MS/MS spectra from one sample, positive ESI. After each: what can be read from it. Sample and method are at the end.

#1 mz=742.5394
W, <10%: [203.177 [C15H23+], 306.275, 95.086 [C7H11+]]
M, 10-30%: [263.237 [C18H31O+], 600.514, 313.272 [C19H37O3+]]
S, >30%: [601.518 [C39H69O4+], 184.072, 602.525 [C35H73NO4P+], 599.500 [C39H67O4+]]
ID: Ion formula C41H77NO8P+; adduct and structure open. Likely class: Glycerophospholipids. (p = 0.99). Retention 390 s.

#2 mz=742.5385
W, <10%: [599.496 [C39H67O4+], 313.273 [C19H37O3+], 600.514, 109.098, 135.116 [C10H15+], 263.236 [C18H31O+]]
M, 10-30%: [603.524]
S, >30%: [601.518 [C39H69O4+], 602.523, 184.073]
ID: Ion formula C41H77NO8P+; adduct and structure open. Likely class: Glycerophospholipids. (p = 0.99). Retention 465 s.

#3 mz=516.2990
M, 10-30%: [355.263, 462.261, 208.063 [C7H14NO4S+], 159.122, 175.150 [C10H23S+], 185.128, 213.161 [C16H21+]]
S, >30%: [126.021 [C2H8NO3S+], 337.252, 319.238 [C24H31+]]
ID: Ion formula C26H46NO7S+; adduct and structure open. Likely class: Steroids and steroid derivatives. (p = 0.99). Retention 238 s.

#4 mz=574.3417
S, >30%: [126.020 [C2H8NO3S+], 502.294 [C29H44NO4S+], 377.282, 161.132 [C12H17+], 520.312, 253.195 [C16H29S+], 184.071, 199.150 [C12H23S+], 225.161, 145.102]
ID: C29H51NO8S, [M+H]+: CC(CCC(O)C(C)C(=O)NCCS(=O)(=O)O)C1CCC2C3C(O)CC4CC(O)CCC4(C)C3CC(O)C12C or an isomer (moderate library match). Retention 251 s.

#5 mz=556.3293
M, 10-30%: [248.092, 236.057 [C8H14NO5S+]]
S, >30%: [253.195 [C19H25+], 126.021 [C2H8NO3S+], 520.305 [C29H46NO5S+], 502.295 [C29H44NO4S+], 184.073, 321.255, 377.281 [C27H37O+], 281.225 [C21H29+]]
ID: Level 4: C29H50NO7S+. Retention 269 s.

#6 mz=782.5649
W, <10%: [578.526, 724.507, 644.596]
M, 10-30%: [577.520, 782.569 [C42H82NNaO8P+ precursor], 723.485 [C39H73NaO8P+], 600.502 [C33H72NNaO4P+]]
S, >30%: [184.072, 146.980 [C2H5NaO4P+], 599.500]
ID: Ion formula C42H82NNaO8P+; adduct and structure open. Likely class: Glycerophospholipids. (p = 0.97). Retention 700 s.

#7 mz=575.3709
M, 10-30%: [505.316, 236.058 [C8H14NO5S+], 215.177 [C16H23+], 379.300 [C24H43OS+]]
S, >30%: [522.320 [C29H48NO5S+], 504.312 [C29H46NO4S+], 560.272, 126.021 [C2H8NO3S+], 201.161 [C15H21+], 523.323]
ID: Likely formula C29H51NO7S ([M+NH4]+, ion C29H55N2O7S+). Likely class: Steroids and steroid derivatives. (p = 0.98). Retention 296 s.
Structure candidates for C29H51NO7S [M+NH4]+, most likely first: 17% CC(CCC(O)C(C)C(=O)NCCS(=O)(=O)O)C1CCC2C3C(O)CC4CC(O)CCC4(C)C3CCC12C (in silico); 83% not listed

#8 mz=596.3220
M, 10-30%: [524.277, 578.308 [C29H49NNaO7S+], 253.192, 594.278, 520.308 [C29H46NO5S+], 561.300]
S, >30%: [148.003, 542.289, 560.301, 543.293]
ID: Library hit: CC(CCC(O)C(C)C(=O)NCCS(=O)(=O)O)C1CCC2C3C(O)CC4CC(O)CCC4(C)C3CC(O)C12C; C29H51NO8S; [M+Na]+. Retention 267 s.

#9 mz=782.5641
W, <10%: [600.502, 724.492, 578.520, 467.245]
M, 10-30%: [599.496, 782.564 [C42H82NNaO8P+ precursor], 723.492 [C39H73NaO8P+], 577.514]
S, >30%: [184.072, 146.980 [C2H5NaO4P+]]
ID: Ion formula C42H82NNaO8P+; adduct and structure open. Likely class: Glycerophospholipids. (p = 0.97). Retention 727 s.

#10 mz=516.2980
M, 10-30%: [462.269, 184.080, 213.162 [C16H21+], 161.132 [C12H17+], 173.131 [C13H17+]]
S, >30%: [126.021 [C2H8NO3S+], 355.264 [C21H39O2S+], 337.253 [C21H37OS+], 319.241, 159.118]
ID: Ion formula C26H46NO7S+; adduct and structure open. Likely class: Steroids and steroid derivatives. (p = 0.99). Retention 248 s.

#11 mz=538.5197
W, <10%: [283.282, 256.262]
M, 10-30%: [265.269, 282.277 [C18H36NO+], 252.267 [C17H34N+]]
S, >30%: [264.267 [C18H34N+]]
ID: Head-group and chain ions give ceramide: Cer 18:1;O2/16:0, C34H67NO3, [M+H]+. Double-bond positions are not determined. Retention 566 s.

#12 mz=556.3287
S, >30%: [253.195, 126.020 [C2H8NO3S+], 520.307 [C29H46NO5S+], 502.295 [C29H44NO4S+], 321.254, 184.074, 254.198, 213.164 [C16H21+], 211.149 [C13H23S+], 395.292 [C27H39O2+]]
ID: Level 4: C29H50NO7S+. Retention 267 s.

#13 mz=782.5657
W, <10%: [578.521, 467.256]
M, 10-30%: [577.514, 600.501 [C33H72NNaO4P+], 724.499]
S, >30%: [146.981 [C2H5NaO4P+], 184.072, 599.501, 782.567 [C42H82NNaO8P+ precursor], 723.492 [C39H73NaO8P+]]
ID: Ion formula C42H82NNaO8P+; adduct and structure open. Likely class: Glycerophospholipids. (p = 0.97). Retention 635 s.

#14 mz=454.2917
W, <10%: [155.009, 239.235, 283.282]
M, 10-30%: [314.275, 282.278 [C18H36NO+]]
S, >30%: [313.272 [C19H37O3+]]
ID: [M+H]+ of LPE 16:0, C21H44NO7P (rule-based lipid annotation). The spectrum gives chain length, not branching or attachment site. Retention 352 s.

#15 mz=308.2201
W, <10%: [136.075 [C8H10NO+], 122.058 [C7H8NO+], 123.066, 178.124, 263.222]
M, 10-30%: [262.217, 291.216, 179.127]
S, >30%: [308.220 [C18H30NO3+ precursor], 290.211 [C18H28NO2+]]
ID: Likely formula C18H29NO3 ([M+H]+, ion C18H30NO3+). Likely class: Pyridines and derivatives. (p = 0.98). Retention 245 s.

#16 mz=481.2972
S, >30%: [365.319 [C24H45S+], 383.328 [C27H43O+], 147.116 [C11H15+], 257.225 [C19H29+], 145.101 [C11H13+], 159.116 [C12H15+], 173.133, 253.192 [C19H25+], 161.132 [C12H17+], 201.163 [C15H21+]]
ID: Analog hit: CARP toxin | CC(CCCC(CO)COS(=O)(=O)O)C1CCC2C3C(O)CC4CC(O)CCC4(C)C3CC(O)C12C | [M+H-H2O]+ | delta -34.0055 | -H2O2. That gives C27H45O5S+. The link is tentative. Retention 330 s.

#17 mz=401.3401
W, <10%: [107.085 [C8H11+], 145.103, 95.086, 157.102, 177.128 [C12H17O+]]
M, 10-30%: [175.111 [C12H15O+], 365.320 [C27H41+], 159.114]
S, >30%: [401.341 [C27H45O2+ precursor], 383.327 [C27H43O+]]
ID: Likely formula C27H44O2 ([M+H]+, ion C27H45O2+). Likely class: Steroids and steroid derivatives. (p = 0.94). Retention 484 s.
Structure candidates for C27H44O2 [M+H]+, most likely first: 30% 7-Oxocholesterol, CC(C)CCCC(C)C1CCC2C3C(=O)C=C4CC(O)CCC4(C)C3CCC12C; 5% CC(C)CCCC(C)C1CCC2C3C(C=O)=C4CC(O)CCC4(C)C3CCC12C; 5% alfacalcidol, C=C1C(=CC=C2CCCC3(C)C2CCC3C(C)CCCC(C)C)CC(O)CC1O; 60% not listed

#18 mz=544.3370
W, <10%: [185.076, 340.291, 135.115 [C10H15+], 487.248]
M, 10-30%: [104.106 [C5H14NO+], 486.259 [C22H42NNaO7P+]]
S, >30%: [184.073, 485.260 [C23H43NaO7P+], 146.982 [C2H5NaO4P+], 339.288 [C21H39O3+]]
ID: Ion formula C26H52NNaO7P+; adduct and structure open. Likely class: Glycerophospholipids. (p = 0.95). Retention 361 s.

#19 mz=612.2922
W, <10%: [256.018, 576.273 [C35H35FN5O2+], 558.270 [C33H37FN3O4+], 559.272, 610.224, 610.294, 148.001]
M, 10-30%: [594.283 [C35H37FN5O3+], 184.070]
S, >30%: [612.289 [C35H39FN5O4+ precursor]]
ID: C35H39FN5O4+ fits the precursor and fragments; [M+H]+ of C35H38FN5O4. Structure not assigned. Retention 251 s.

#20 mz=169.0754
W, <10%: [139.127, 142.051 [C9H6N2+•], 97.085, 116.055]
M, 10-30%: [115.053 [C9H7+]]
S, >30%: [169.076 [C11H9N2+ precursor]]
ID: Likely formula C11H8N2 ([M+H]+, ion C11H9N2+). (p = 0.98). Retention 149 s.
Structure candidates for C11H8N2 [M+H]+, most likely first: 30% Norharman, c1ccc2c(c1)[nH]c1cnccc12; 7% Carboline, c1ccc2c(c1)[nH]c1ncccc12; 7% 5-Carboline, c1ccc2c(c1)[nH]c1ccncc12; 56% not listed

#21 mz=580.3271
W, <10%: [546.309, 578.282]
M, 10-30%: [526.295, 560.274, 562.313 [C29H49NNaO6S+], 173.982 [C3H5NNaO4S+], 527.297]
S, >30%: [544.304, 148.003, 545.306]
ID: Likely formula C29H51NO7S ([M+Na]+, ion C29H51NNaO7S+). Likely class: Steroids and steroid derivatives. (p = 0.98). Retention 290 s.

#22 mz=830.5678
W, <10%: [625.520, 646.484]
M, 10-30%: [830.565 [C46H82NNaO8P+ precursor], 771.495, 648.505, 645.485, 772.495]
S, >30%: [184.072, 146.980 [C2H5NaO4P+], 647.495]
ID: Ion formula C46H82NNaO8P+; adduct and structure open. (p = 0.94). Retention 441 s.

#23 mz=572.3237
M, 10-30%: [365.284]
S, >30%: [251.178 [C19H23+], 518.291 [C29H44NO5S+], 393.278, 126.021 [C2H8NO3S+], 500.281 [C29H42NO4S+], 536.301 [C29H46NO6S+], 375.266 [C27H35O+], 269.188, 519.295]
ID: Level 3: related to the [M+H]+ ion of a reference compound, CC(CCC(O)C(C)C(=O)NCCS(=O)(=O)O)C1CCC2C3C(O)CC4CC(O)CCC4(C)C3CC(O)C12C, with -H2 (-2.0157 Da). Ion C29H50NO8S+, neutral C29H49NO8S. The formula is firmer than the structure. Retention 256 s.

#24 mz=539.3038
W, <10%: [126.021, 443.336, 506.328, 199.145, 104.106]
M, 10-30%: [184.073, 460.346]
S, >30%: [441.332 [C27H46NaO3+], 459.343 [C27H48NaO4+], 442.336]
ID: Likely formula C27H48O7S ([M+Na]+, ion C27H48NaO7S+). Likely class: Steroids and steroid derivatives. (p = 0.93). Retention 327 s.

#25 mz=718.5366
W, <10%: [308.293 [C20H38NO+], 184.073, 109.101 [C8H13+], 247.240 [C18H31+], 339.286 [C21H39O3+]]
M, 10-30%: [239.235 [C16H31O+], 579.522, 265.251 [C18H33O+]]
S, >30%: [577.516 [C37H69O4+], 578.520]
ID: Ion formula C39H77NO8P+; adduct and structure open. Likely class: Glycerophospholipids. (p = 1.00). Retention 497 s.

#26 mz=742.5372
W, <10%: [265.249 [C18H33O+], 306.279 [C20H36NO+]]
M, 10-30%: [599.503 [C39H67O4+], 313.271 [C19H37O3+], 603.525, 263.236 [C18H31O+], 600.508]
S, >30%: [601.517 [C39H69O4+], 184.073, 602.522]
ID: Ion formula C41H77NO8P+; adduct and structure open. (p = 0.99). Retention 433 s.

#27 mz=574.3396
M, 10-30%: [521.310]
S, >30%: [126.022 [C2H8NO3S+], 502.297 [C29H44NO4S+], 520.309 [C29H46NO5S+], 199.147 [C15H19+], 377.283, 161.131 [C12H17+], 213.162 [C16H21+], 253.195 [C19H25+], 159.116 [C12H15+]]
ID: Level 3: C29H51NO8S | [M+H]+ | CC(CCC(O)C(C)C(=O)NCCS(=O)(=O)O)C1CCC2C3C(O)CC4CC(O)CCC4(C)C3CC(O)C12C or isomer. Retention 250 s.

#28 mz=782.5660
W, <10%: [578.521, 164.990]
M, 10-30%: [577.516, 782.570 [C42H82NNaO8P+ precursor], 723.493 [C39H73NaO8P+], 600.506, 724.500]
S, >30%: [184.072, 146.981 [C2H5NaO4P+], 599.498]
ID: Ion formula C42H82NNaO8P+; adduct and structure open. Likely class: Glycerophospholipids. (p = 0.97). Retention 699 s.

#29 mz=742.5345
W, <10%: [265.252 [C18H33O+], 577.526]
M, 10-30%: [603.536, 602.520 [C35H73NO4P+], 599.501 [C39H67O4+], 120.966, 600.501]
S, >30%: [184.072, 601.517 [C39H69O4+], 164.008]
ID: Ion formula C41H77NO8P+; adduct and structure open. Likely class: Glycerophospholipids. (p = 0.99). Retention 495 s.

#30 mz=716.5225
W, <10%: [306.278 [C20H36NO+], 123.116 [C9H15+], 109.100 [C8H13+], 95.083]
M, 10-30%: [184.074, 239.236 [C16H31O+], 577.510, 263.237 [C18H31O+]]
S, >30%: [575.501 [C37H67O4+], 576.507]
ID: Ion formula C39H75NO8P+; adduct and structure open. Likely class: Glycerophospholipids. (p = 1.00). Retention 421 s.

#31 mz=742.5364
W, <10%: [109.100 [C8H13+], 263.233]
M, 10-30%: [599.501 [C39H67O4+], 313.273 [C19H37O3+], 600.504 [C35H71NO4P+], 603.524, 265.247]
S, >30%: [184.072, 601.517 [C39H69O4+], 602.522]
ID: Ion formula C41H77NO8P+; adduct and structure open. Likely class: Glycerophospholipids. (p = 0.99). Retention 400 s.

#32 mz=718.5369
W, <10%: [308.296, 579.525, 265.251 [C18H33O+], 109.101 [C8H13+], 313.272 [C19H37O3+]]
M, 10-30%: [184.074, 575.505, 239.238]
S, >30%: [577.516 [C37H69O4+], 578.520]
ID: Ion formula C39H77NO8P+; adduct and structure open. Likely class: Glycerophospholipids. (p = 0.99). Retention 491 s.

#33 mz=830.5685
M, 10-30%: [648.505, 773.507 [C43H75NaO8P+], 772.500 [C43H74NaO8P+•], 650.517]
S, >30%: [146.981 [C2H5NaO4P+], 184.072, 647.500, 649.512, 830.567 [C46H82NNaO8P+ precursor], 771.496]
ID: Ion formula C46H82NNaO8P+; adduct and structure open. Likely class: Glycerophospholipids. (p = 0.94). Retention 491 s.

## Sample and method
Source given for the study: animalia
Mass spectrometer: maXis
Preparation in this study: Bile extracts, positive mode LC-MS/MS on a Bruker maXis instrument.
Material: bile
Method: positive mode LC-MS/MS, maXis
Data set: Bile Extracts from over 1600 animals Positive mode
